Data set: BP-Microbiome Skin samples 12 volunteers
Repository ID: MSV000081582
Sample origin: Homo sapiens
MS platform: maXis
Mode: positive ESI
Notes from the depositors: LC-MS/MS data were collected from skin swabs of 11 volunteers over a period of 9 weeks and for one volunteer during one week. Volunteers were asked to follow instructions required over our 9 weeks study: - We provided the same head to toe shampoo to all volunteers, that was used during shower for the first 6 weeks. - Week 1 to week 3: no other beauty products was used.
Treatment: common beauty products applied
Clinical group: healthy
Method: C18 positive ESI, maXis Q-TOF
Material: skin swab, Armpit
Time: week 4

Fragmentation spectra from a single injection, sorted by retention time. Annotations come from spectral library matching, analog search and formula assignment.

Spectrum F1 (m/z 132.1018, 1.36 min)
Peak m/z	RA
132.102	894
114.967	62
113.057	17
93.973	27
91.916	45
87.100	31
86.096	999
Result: C6H14NO2+; most likely C6H13NO2 as [M+H]+. No structure assigned. Class: Carboxylic acids and derivatives.
Candidates for C6H13NO2 [M+H]+, with the chance of each: Leucine, CC(C)CC(N)C(=O)O: 0.33; other: 0.67
Peak assignments: 86.096: C5H12N+ (CH2O2 lost); 132.102: C6H14NO2+ (precursor)

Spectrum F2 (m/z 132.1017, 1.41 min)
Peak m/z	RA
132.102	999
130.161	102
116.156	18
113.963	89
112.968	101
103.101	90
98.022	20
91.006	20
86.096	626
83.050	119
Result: C6H14NO2+; most likely C6H13NO2 as [M+H]+. No structure assigned. Class: Carboxylic acids and derivatives.
Candidates for C6H13NO2 [M+H]+, with the chance of each: Isoleucine, CCC(C)C(N)C(=O)O: 0.20; Leucine, CC(C)CC(N)C(=O)O: 0.05; other: 0.75
Peak assignments: 83.050: C5H7O+ (CH7NO lost); 86.096: C5H12N+ (CH2O2 lost); 132.102: C6H14NO2+ (precursor)

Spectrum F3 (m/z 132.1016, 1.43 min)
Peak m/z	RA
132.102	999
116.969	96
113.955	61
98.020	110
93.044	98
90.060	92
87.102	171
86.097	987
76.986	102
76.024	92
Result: C6H14NO2+; most likely C6H13NO2 as [M+H]+. No structure assigned. Class: Carboxylic acids and derivatives.
Candidates for C6H13NO2 [M+H]+, with the chance of each: Leucine, CC(C)CC(N)C(=O)O: 0.35; other: 0.65
Peak assignments: 86.097: C5H12N+ (CH2O2 lost); 132.102: C6H14NO2+ (precursor)

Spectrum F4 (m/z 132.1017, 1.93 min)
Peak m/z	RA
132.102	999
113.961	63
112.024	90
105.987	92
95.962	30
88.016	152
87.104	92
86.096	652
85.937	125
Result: C6H14NO2+; most likely C6H13NO2 as [M+H]+. No structure assigned. Class: Carboxylic acids and derivatives.
Candidates for C6H13NO2 [M+H]+, with the chance of each: Leucine, CC(C)CC(N)C(=O)O: 0.29; Isoleucine, CCC(C)C(N)C(=O)O: 0.07; other: 0.64
Peak assignments: 86.096: C5H12N+ (CH2O2 lost); 132.102: C6H14NO2+ (precursor)

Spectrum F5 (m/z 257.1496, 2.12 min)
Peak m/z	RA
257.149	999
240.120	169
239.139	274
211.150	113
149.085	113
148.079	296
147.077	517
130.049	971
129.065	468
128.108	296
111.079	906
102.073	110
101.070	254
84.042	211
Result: C12H21N2O4+; most likely C12H20N2O4 as [M+H]+. No structure assigned. Class: Carboxylic acids and derivatives.
Candidates for C12H20N2O4 [M+H]+, with the chance of each: N(2)-[(2E)-3-methylhex-2-enoyl]-glutamine, CCCC(C)=CC(=O)NC(CCC(N)=O)C(=O)O: 0.30; 5-amino-2-(hept-2-enoylamino)-5-oxopentanoic acid, CCCCC=CC(=O)NC(CCC(N)=O)C(=O)O (in silico): 0.03; other: 0.67
Peak assignments: 101.070: C4H9N2O+; 111.079: C7H11O+; 128.108: C7H14NO+; 129.065: C5H9N2O2+; 130.049: C5H8NO3+; 147.077: C5H11N2O3+; 239.139: C12H19N2O3+ (H2O lost); 257.149: C12H21N2O4+ (precursor)

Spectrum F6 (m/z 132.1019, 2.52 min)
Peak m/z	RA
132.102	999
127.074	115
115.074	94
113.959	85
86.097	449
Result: C6H14NO2+; most likely C6H13NO2 as [M+H]+. No structure assigned. Class: Carboxylic acids and derivatives.
Candidates for C6H13NO2 [M+H]+, with the chance of each: Leucine, CC(C)CC(N)C(=O)O: 0.30; Isoleucine, CCC(C)C(N)C(=O)O: 0.05; (2-amino-3-methylbutan-2-yl) formate, CC(C)C(C)(N)OC=O: 0.04; other: 0.61
Peak assignments: 86.097: C5H12N+ (CH2O2 lost); 115.074: C6H11O2+ (NH3 lost); 132.102: C6H14NO2+ (precursor)

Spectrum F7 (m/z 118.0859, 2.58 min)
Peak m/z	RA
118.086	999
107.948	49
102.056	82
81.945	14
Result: Ion formula C5H12NO2+; adduct and structure open.
Peak assignments: 102.056: C4H8NO2+ (CH4 lost); 118.086: C5H12NO2+ (precursor)

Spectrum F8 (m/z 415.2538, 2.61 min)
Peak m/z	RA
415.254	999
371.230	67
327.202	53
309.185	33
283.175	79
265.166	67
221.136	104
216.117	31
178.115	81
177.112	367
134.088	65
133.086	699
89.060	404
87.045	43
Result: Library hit: Nonaethylene glycol; C18H38O10; [M+H]+; OCCOCCOCCOCCOCCOCCOCCOCCOCCO. (Organooxygen compounds).
Peak assignments: 87.045: C4H7O2+; 89.060: C4H9O2+ (piece *CCOCCO); 133.086: C6H13O3+ (piece *CCOCCOCCO); 177.112: C8H17O4+ (piece *CCOCCOCCOCCO); 221.136: C10H21O5+ (piece *CCOCCOCCOCCOCCO); 265.166: C12H25O6+ (piece *CCOCCOCCOCCOCCOCCO); 283.175: C12H27O7+ (piece *OCCOCCOCCOCCOCCOCCO); 327.202: C14H31O8+ (piece *OCCOCCOCCOCCOCCOCCOCCO); 371.230: C16H35O9+ (C2H4O lost); 415.254: C18H39O10+ (precursor)

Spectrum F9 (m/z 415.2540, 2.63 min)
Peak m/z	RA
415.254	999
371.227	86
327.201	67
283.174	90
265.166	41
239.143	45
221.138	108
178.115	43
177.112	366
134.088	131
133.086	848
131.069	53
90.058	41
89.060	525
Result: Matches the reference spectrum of Nonaethylene glycol. Formula C18H38O10, ion [M+H]+, structure C(COCCOCCOCCOCCOCCOCCO)OCCOCCO. No standard was run, so an isomer is possible.
Peak assignments: 89.060: C4H9O2+ (piece *CCOCCO); 131.069: C6H11O3+; 133.086: C6H13O3+ (piece *CCOCCOCCO); 177.112: C8H17O4+ (piece *CCOCCOCCOCCO); 221.138: C10H21O5+ (piece *CCOCCOCCOCCOCCO); 265.166: C12H25O6+ (piece *CCOCCOCCOCCOCCOCCO); 283.174: C12H27O7+ (piece *OCCOCCOCCOCCOCCOCCO); 327.201: C14H31O8+ (piece *OCCOCCOCCOCCOCCOCCOCCO); 371.227: C16H35O9+ (C2H4O lost); 415.254: C18H39O10+ (precursor)

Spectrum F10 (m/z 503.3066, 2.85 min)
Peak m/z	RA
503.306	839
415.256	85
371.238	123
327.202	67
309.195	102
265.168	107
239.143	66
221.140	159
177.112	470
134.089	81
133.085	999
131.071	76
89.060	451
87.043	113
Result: Formula C22H46O12, ion [M+H]+. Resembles undecaethylene glycol (OCCOCCOCCOCCOCCOCCOCCOCCOCCOCCOCCO) but not peak for peak; possibly an isomer. Compound class: Organooxygen compounds.
Peak assignments: 87.043: C4H7O2+; 89.060: C4H9O2+; 131.071: C6H11O3+; 133.085: C6H13O3+; 177.112: C8H17O4+; 221.140: C10H21O5+; 327.202: C14H31O8+; 503.306: C22H47O12+ (precursor)

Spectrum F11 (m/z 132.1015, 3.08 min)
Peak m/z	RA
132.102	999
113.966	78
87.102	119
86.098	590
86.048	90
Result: C6H14NO2+; most likely C6H13NO2 as [M+H]+. No structure assigned. Class: Carboxylic acids and derivatives.
Candidates for C6H13NO2 [M+H]+, with the chance of each: Leucine, CC(C)CC(N)C(=O)O: 0.31; Isoleucine, CCC(C)C(N)C(=O)O: 0.07; other: 0.62
Peak assignments: 86.098: C5H12N+ (CH2O2 lost); 132.102: C6H14NO2+ (precursor)

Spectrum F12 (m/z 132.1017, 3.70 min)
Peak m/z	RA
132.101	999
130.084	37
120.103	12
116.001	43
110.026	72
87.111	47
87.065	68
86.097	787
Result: C6H14NO2+; most likely C6H13NO2 as [M+H]+. No structure assigned.
Candidates for C6H13NO2 [M+H]+, with the chance of each: Isoleucine, CCC(C)C(N)C(=O)O: 0.19; Leucine, CC(C)CC(N)C(=O)O: 0.05; other: 0.76
Peak assignments: 86.097: C5H12N+ (CH2O2 lost); 132.101: C6H14NO2+ (precursor)

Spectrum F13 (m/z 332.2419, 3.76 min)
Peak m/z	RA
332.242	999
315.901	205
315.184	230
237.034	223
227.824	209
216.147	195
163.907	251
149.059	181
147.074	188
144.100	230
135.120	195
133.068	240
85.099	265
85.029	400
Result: Lipid: CAR 10:0;O (C17H33NO5, [M+H]+). The places of the oxygens and of any double bond are not determined.
Peak assignments: 85.029: C4H5O2+; 149.059: C9H9O2+; 332.242: C17H34NO5+ (precursor)

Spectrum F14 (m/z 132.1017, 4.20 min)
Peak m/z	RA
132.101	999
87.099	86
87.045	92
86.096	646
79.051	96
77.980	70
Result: C6H14NO2+; most likely C6H13NO2 as [M+H]+. No structure assigned. Class: Carboxylic acids and derivatives.
Candidates for C6H13NO2 [M+H]+, with the chance of each: Leucine, CC(C)CC(N)C(=O)O: 0.29; other: 0.71
Peak assignments: 86.096: C5H12N+ (CH2O2 lost); 87.045: C4H7O2+ (C2H7N lost); 132.101: C6H14NO2+ (precursor)

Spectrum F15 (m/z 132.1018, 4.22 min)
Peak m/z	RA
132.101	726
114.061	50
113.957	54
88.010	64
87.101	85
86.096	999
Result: C6H14NO2+; most likely C6H13NO2 as [M+H]+. No structure assigned. Class: Carboxylic acids and derivatives.
Candidates for C6H13NO2 [M+H]+, with the chance of each: Leucine, CC(C)CC(N)C(=O)O: 0.30; other: 0.70
Peak assignments: 86.096: C5H12N+ (CH2O2 lost); 132.101: C6H14NO2+ (precursor)

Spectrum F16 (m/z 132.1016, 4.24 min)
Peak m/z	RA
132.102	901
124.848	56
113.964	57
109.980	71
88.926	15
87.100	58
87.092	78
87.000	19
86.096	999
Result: C6H14NO2+; most likely C6H13NO2 as [M+H]+. No structure assigned. Class: Carboxylic acids and derivatives.
Candidates for C6H13NO2 [M+H]+, with the chance of each: Leucine, CC(C)CC(N)C(=O)O: 0.30; Isoleucine, CCC(C)C(N)C(=O)O: 0.07; other: 0.63
Peak assignments: 86.096: C5H12N+ (CH2O2 lost); 132.102: C6H14NO2+ (precursor)

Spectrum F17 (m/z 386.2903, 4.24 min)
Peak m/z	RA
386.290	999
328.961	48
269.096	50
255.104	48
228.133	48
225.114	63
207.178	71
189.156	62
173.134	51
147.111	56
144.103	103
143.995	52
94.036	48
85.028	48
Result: Fragments are those of a acylcarnitine. Mass fits CAR 14:1;O, C21H39NO5, as [M+H]+. Only the carbons, unsaturation and extra oxygens of the chain are known.
Peak assignments: 85.028: C4H5O2+; 144.103: C7H14NO2+

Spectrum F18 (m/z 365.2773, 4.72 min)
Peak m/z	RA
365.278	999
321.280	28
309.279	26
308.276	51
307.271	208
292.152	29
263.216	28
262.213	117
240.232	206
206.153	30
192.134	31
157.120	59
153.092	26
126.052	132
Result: Lauramidopropyl betaine, CCCCCCCCCCCC(=O)NCCC[N+](C)(C)CC(=O)[O-] or a close isomer (C19H38N2O3, [M+Na]+).
Candidates for C19H38N2O3 [M+Na]+, with the chance of each: Lauramidopropyl betaine, CCCCCCCCCCCC(=O)NCCC[N+](C)(C)CC(=O)[O-]: 1.00; other: 0.00
Peak assignments: 126.052: C4H9NNaO2+; 153.092: C9H13O2+; 192.134: C10H19NNaO+; 206.153: C11H21NNaO+; 240.232: C15H30NO+; 262.213: C15H29NNaO+; 307.271: C17H36N2NaO+ (C2H2O2 lost); 365.278: C19H38N2NaO3+ (precursor)

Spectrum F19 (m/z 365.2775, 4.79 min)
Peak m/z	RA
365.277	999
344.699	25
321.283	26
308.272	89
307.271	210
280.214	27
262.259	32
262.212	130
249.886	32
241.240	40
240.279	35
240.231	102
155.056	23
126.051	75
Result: Lauramidopropyl betaine, CCCCCCCCCCCC(=O)NCCC[N+](C)(C)CC(=O)[O-] or a close isomer (C19H38N2O3, [M+Na]+).
Candidates for C19H38N2O3 [M+Na]+, with the chance of each: Lauramidopropyl betaine, CCCCCCCCCCCC(=O)NCCC[N+](C)(C)CC(=O)[O-]: 1.00; other: 0.00
Peak assignments: 126.051: C4H9NNaO2+; 240.231: C15H30NO+; 262.212: C15H29NNaO+; 307.271: C17H36N2NaO+ (C2H2O2 lost); 365.277: C19H38N2NaO3+ (precursor)

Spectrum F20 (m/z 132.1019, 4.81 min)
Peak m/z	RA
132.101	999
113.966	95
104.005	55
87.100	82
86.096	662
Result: C6H14NO2+; most likely C6H13NO2 as [M+H]+. No structure assigned. Class: Carboxylic acids and derivatives.
Candidates for C6H13NO2 [M+H]+, with the chance of each: Leucine, CC(C)CC(N)C(=O)O: 0.31; Isoleucine, CCC(C)C(N)C(=O)O: 0.07; other: 0.62
Peak assignments: 86.096: C5H12N+ (CH2O2 lost); 132.101: C6H14NO2+ (precursor)

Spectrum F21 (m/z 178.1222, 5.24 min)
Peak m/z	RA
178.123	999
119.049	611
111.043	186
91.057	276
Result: Ion formula C11H16NO+; adduct and structure open.
Peak assignments: 119.049: C8H7O+ (C3H9N lost); 178.123: C11H16NO+ (precursor)

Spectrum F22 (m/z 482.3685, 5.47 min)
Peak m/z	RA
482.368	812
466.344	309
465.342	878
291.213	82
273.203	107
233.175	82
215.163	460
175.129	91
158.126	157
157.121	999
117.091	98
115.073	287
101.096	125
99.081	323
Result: C24H52NO8+; most likely C24H48O8 as [M+NH4]+. No structure assigned.
Candidates for C24H48O8 [M+NH4]+, with the chance of each: CCC(C)(C)C(=O)OCCCOCCCOCCCOCCCOCCCOCCCO: 0.10; C=CCOCC(C)OCC(C)OCC(C)OCC(C)OCC(C)OCC(C)OCC(C)O (in silico): 0.09; other: 0.81
Peak assignments: 99.081: C6H11O+; 101.096: C6H13O+; 117.091: C6H13O2+; 157.121: C9H17O2+; 215.163: C12H23O3+; 233.175: C12H25O4+; 465.342: C24H49O8+ (NH3 lost); 482.368: C24H52NO8+ (precursor)

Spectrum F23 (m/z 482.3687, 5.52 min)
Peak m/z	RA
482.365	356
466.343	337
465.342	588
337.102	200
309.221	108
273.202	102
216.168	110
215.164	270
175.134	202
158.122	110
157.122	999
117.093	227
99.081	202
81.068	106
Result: C24H52NO8+; most likely C24H48O8 as [M+NH4]+. No structure assigned.
Candidates for C24H48O8 [M+NH4]+, with the chance of each: CCC(C)(C)C(=O)OCCCOCCCOCCCOCCCOCCCOCCCO: 0.10; C=CCOCC(C)OCC(C)OCC(C)OCC(C)OCC(C)OCC(C)OCC(C)O (in silico): 0.09; other: 0.81
Peak assignments: 99.081: C6H11O+; 157.122: C9H17O2+; 175.134: C9H19O3+; 215.164: C12H23O3+; 465.342: C24H49O8+ (NH3 lost); 482.365: C24H52NO8+ (precursor)

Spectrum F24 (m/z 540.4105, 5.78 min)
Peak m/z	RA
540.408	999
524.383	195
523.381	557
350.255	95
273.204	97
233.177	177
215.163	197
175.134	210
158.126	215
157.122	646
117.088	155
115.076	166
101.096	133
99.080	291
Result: Ion formula C27H58NO9+; adduct and structure open.
Peak assignments: 99.080: C6H11O+; 101.096: C6H13O+; 115.076: C6H11O2+; 157.122: C9H17O2+; 175.134: C9H19O3+; 215.163: C12H23O3+; 273.204: C15H29O4+; 350.255: C17H36NO6+; 523.381: C27H55O9+ (NH3 lost); 540.408: C27H58NO9+ (precursor)

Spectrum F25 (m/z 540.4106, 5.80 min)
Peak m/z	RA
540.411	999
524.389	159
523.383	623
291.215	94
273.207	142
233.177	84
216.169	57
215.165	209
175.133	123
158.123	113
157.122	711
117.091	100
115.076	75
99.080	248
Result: C27H58NO9+; most likely C27H54O9 as [M+NH4]+. No structure assigned.
Candidates for C27H54O9 [M+NH4]+, with the chance of each: C=CCOCC(C)OCC(C)OCC(C)OCC(C)OCC(C)OCC(C)OCC(C)OCC(C)O (in silico): 0.14; CCC(C)(C)C(=O)OCCCOCCCOCCCOCCCOCCCOCCCOCCCO: 0.08; C=CCOC(C)COC(C)COC(C)COC(C)COC(C)COC(C)COC(C)COC(C)CO (in silico): 0.06; other: 0.72
Peak assignments: 99.080: C6H11O+; 115.076: C6H11O2+; 117.091: C6H13O2+; 157.122: C9H17O2+; 175.133: C9H19O3+; 215.165: C12H23O3+; 273.207: C15H29O4+; 291.215: C15H31O5+; 523.383: C27H55O9+ (NH3 lost); 540.411: C27H58NO9+ (precursor)

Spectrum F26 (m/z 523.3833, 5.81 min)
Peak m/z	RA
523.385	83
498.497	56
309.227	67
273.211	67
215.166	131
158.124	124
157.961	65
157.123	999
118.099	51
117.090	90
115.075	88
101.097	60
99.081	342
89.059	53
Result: C27H55O9+; most likely C27H54O9 as [M+H]+. No structure assigned. Class: Organooxygen compounds.
Candidates for C27H54O9 [M+H]+, with the chance of each: C=CCOCC(C)OCC(C)OCC(C)OCC(C)OCC(C)OCC(C)OCC(C)OCC(C)O (in silico): 0.14; C=CCOC(C)COC(C)COC(C)COC(C)COC(C)COC(C)COC(C)COC(C)CO (in silico): 0.04; other: 0.82
Peak assignments: 89.059: C4H9O2+; 99.081: C6H11O+; 101.097: C6H13O+; 115.075: C6H11O2+; 117.090: C6H13O2+; 157.123: C9H17O2+; 215.166: C12H23O3+; 309.227: C15H33O6+; 523.385: C27H55O9+ (precursor)

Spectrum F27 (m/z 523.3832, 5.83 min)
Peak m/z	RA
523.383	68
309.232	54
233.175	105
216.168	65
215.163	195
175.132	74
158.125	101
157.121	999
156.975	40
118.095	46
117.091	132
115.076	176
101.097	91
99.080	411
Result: C27H55O9+; most likely C27H54O9 as [M+H]+. No structure assigned. Class: Organooxygen compounds.
Candidates for C27H54O9 [M+H]+, with the chance of each: C=CCOCC(C)OCC(C)OCC(C)OCC(C)OCC(C)OCC(C)OCC(C)OCC(C)O (in silico): 0.14; C=CCOC(C)COC(C)COC(C)COC(C)COC(C)COC(C)COC(C)COC(C)CO (in silico): 0.04; other: 0.82
Peak assignments: 99.080: C6H11O+; 115.076: C6H11O2+; 117.091: C6H13O2+; 157.121: C9H17O2+; 175.132: C9H19O3+; 215.163: C12H23O3+; 233.175: C12H25O4+; 523.383: C27H55O9+ (precursor)

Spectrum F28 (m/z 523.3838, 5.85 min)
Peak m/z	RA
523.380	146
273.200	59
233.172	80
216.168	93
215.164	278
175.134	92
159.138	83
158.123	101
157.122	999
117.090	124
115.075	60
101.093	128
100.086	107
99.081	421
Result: C27H55O9+; most likely C27H54O9 as [M+H]+. No structure assigned. Class: Organooxygen compounds.
Candidates for C27H54O9 [M+H]+, with the chance of each: C=CCOCC(C)OCC(C)OCC(C)OCC(C)OCC(C)OCC(C)OCC(C)OCC(C)O (in silico): 0.14; C=CCOC(C)COC(C)COC(C)COC(C)COC(C)COC(C)COC(C)COC(C)CO (in silico): 0.04; other: 0.82
Peak assignments: 99.081: C6H11O+; 115.075: C6H11O2+; 117.090: C6H13O2+; 157.122: C9H17O2+; 159.138: C9H19O2+; 175.134: C9H19O3+; 215.164: C12H23O3+; 233.172: C12H25O4+; 523.380: C27H55O9+ (precursor)

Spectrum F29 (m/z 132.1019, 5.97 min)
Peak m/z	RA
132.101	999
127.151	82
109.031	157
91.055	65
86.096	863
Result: C6H14NO2+; most likely C6H13NO2 as [M+H]+. No structure assigned. Class: Carboxylic acids and derivatives.
Candidates for C6H13NO2 [M+H]+, with the chance of each: Leucine, CC(C)CC(N)C(=O)O: 0.36; other: 0.64
Peak assignments: 86.096: C5H12N+ (CH2O2 lost); 132.101: C6H14NO2+ (precursor)

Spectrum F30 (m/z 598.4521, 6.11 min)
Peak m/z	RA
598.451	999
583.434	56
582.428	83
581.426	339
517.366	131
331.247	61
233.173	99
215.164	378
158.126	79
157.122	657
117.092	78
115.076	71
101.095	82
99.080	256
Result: C30H64NO10+; most likely C30H60O10 as [M+NH4]+. No structure assigned.
Candidates for C30H60O10 [M+NH4]+, with the chance of each: C=CCOCC(C)OCC(C)OCC(C)OCC(C)OCC(C)OCC(C)OCC(C)OCC(C)OCC(C)O (in silico): 0.10; C=CCOC(C)COC(C)COC(C)COC(C)COC(C)COC(C)COC(C)COC(C)COC(C)CO (in silico): 0.05; CCC(C)(C)C(=O)OCC(C)OCC(C)OCC(C)OCC(C)OCC(C)OCC(C)OCC(C)OCC(C)O: 0.03; other: 0.82
Peak assignments: 99.080: C6H11O+; 101.095: C6H13O+; 115.076: C6H11O2+; 117.092: C6H13O2+; 157.122: C9H17O2+; 215.164: C12H23O3+; 233.173: C12H25O4+; 581.426: C30H61O10+ (NH3 lost); 598.451: C30H64NO10+ (precursor)
